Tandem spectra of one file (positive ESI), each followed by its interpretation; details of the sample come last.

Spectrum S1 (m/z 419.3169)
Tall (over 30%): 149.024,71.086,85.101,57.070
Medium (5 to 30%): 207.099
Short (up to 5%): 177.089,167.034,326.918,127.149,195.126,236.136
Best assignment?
Best formula C26H42O4 as [M+H]+; not identified further.
Annotated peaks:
- 57.070 C4H9+
- 71.086 C5H11+
- 85.101 C6H13+
- 149.024 C8H5O3+

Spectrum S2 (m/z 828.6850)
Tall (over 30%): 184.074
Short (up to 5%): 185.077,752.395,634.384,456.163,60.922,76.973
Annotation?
[M+H]+ of PC O-40:2, C48H94NO7P (rule-based lipid annotation).
Annotated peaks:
- 184.074 C5H15NO4P+

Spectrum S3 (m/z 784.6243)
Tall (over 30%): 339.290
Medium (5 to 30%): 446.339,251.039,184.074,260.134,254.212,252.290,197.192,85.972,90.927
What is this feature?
Ion C45H87NO7P+, likely [M+H]+ of C45H86NO7P; structure open.
Annotated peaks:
- 184.074 C5H15NO4P+
- 254.212 C15H28NO2+
- 339.290 C21H39O3+
- 446.339 C24H49NO4P+

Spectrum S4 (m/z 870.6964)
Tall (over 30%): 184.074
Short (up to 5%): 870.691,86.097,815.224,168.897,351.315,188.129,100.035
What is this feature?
Level 3: PC 42:2 | C50H96NO8P | [M+H]+.
Annotated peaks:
- 184.074 C5H15NO4P+
- 870.691 C50H97NO8P+ (precursor)

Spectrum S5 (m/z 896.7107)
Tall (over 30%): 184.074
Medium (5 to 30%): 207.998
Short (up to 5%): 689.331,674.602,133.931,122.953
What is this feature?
[M+H]+ of PC 44:3, C52H98NO8P (rule-based lipid annotation).
Annotated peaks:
- 184.074 C5H15NO4P+

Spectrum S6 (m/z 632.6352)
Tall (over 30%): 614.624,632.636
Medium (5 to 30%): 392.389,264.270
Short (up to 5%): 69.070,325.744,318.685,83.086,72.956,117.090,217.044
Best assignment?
Composition C42H82NO2+; not identified further.
Annotated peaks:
- 69.070 C5H9+
- 264.270 C18H34N+
- 392.389 C26H50NO+
- 614.624 C42H80NO+ (loss of H2O)
- 632.636 C42H82NO2+ (precursor)

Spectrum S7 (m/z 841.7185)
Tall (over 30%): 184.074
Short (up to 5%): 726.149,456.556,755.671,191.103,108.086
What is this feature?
SM 44:2;O2, C49H97N2O6P, [M+H]+; sphingomyelin by its class-specific fragments.
Annotated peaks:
- 184.074 C5H15NO4P+

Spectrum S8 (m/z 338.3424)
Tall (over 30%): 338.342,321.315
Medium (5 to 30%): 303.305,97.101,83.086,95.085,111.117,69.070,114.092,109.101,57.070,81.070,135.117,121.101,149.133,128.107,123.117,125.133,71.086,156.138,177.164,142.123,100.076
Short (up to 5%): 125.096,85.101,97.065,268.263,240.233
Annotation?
FA 22:1 amide, C22H43NO, [M+H]+ (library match).
Annotated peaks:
- 57.070 C4H9+
- 69.070 C5H9+
- 71.086 C5H11+
- 81.070 C6H9+
- 83.086 C6H11+
- 85.101 C6H13+
- 95.085 C7H11+
- 97.065 C6H9O+
- 97.101 C7H13+
- 100.076 C5H10NO+
- 109.101 C8H13+
- 111.117 C8H15+
- 114.092 C6H12NO+
- 121.101 C9H13+
- 123.117 C9H15+
- 125.096 C8H13O+
- 125.133 C9H17+
- 128.107 C7H14NO+
- 135.117 C10H15+
- 142.123 C8H16NO+
- 149.133 C11H17+
- 156.138 C9H18NO+
- 177.164 C13H21+
- 240.233 C15H30NO+ (loss of C7H14)
- 268.263 C17H34NO+ (loss of C5H10)
- 303.305 C22H39+ (loss of H2O + NH3)
- 321.315 C22H41O+ (loss of NH3)
- 338.342 C22H44NO+ (precursor)

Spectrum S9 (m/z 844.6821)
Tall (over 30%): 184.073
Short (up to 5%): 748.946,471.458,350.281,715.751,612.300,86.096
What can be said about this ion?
Lipid: PC 40:1 (C48H94NO8P, [M+H]+).
Annotated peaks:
- 184.073 C5H15NO4P+

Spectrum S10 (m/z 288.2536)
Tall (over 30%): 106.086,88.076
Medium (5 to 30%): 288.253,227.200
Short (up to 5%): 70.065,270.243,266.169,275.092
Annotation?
Neutral formula C16H33NO3 ([M+H]+); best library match Lauryl diethanolamide, SMILES CCCCCCCCCCCC(=O)N(CCO)CCO. Branching and double-bond position are not determined by this spectrum. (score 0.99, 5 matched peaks).
Annotated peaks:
- 70.065 C4H8N+
- 88.076 C4H10NO+
- 106.086 C4H12NO2+
- 227.200 C14H27O2+ (loss of C2H7NO)
- 270.243 C16H32NO2+ (loss of H2O)
- 288.253 C16H34NO3+ (precursor)

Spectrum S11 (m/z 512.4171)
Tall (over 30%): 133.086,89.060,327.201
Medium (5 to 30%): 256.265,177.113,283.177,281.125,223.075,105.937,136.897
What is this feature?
Composition C26H58NO8+; not identified further.
Annotated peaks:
- 89.060 C4H9O2+
- 133.086 C6H13O3+
- 177.113 C8H17O4+
- 256.265 C16H34NO+
- 283.177 C12H27O7+
- 327.201 C14H31O8+

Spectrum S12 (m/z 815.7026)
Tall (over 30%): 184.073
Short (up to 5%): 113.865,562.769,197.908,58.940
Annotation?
Fragments are those of a sphingomyelin. Mass fits SM 42:1;O2, C47H95N2O6P, as [M+H]+.
Annotated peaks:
- 184.073 C5H15NO4P+

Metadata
Source: Homo sapiens
MS platform: Thermo Q Exactive Orbitrap
Preparation in this study: Monophasic extraction from cell plates with butanol-methanol 1:1; reversed-phase Acquity CSH C18 (100 x 2.1 mm, 1.7 um) LC, Thermo Q Exactive Orbitrap, positive mode.
Genotype: THEM6 knockout 2 (CRISPR)
Material: prostate cancer cells
Extract: butanol-methanol 1:1
Strain: 22Rv1
Sample: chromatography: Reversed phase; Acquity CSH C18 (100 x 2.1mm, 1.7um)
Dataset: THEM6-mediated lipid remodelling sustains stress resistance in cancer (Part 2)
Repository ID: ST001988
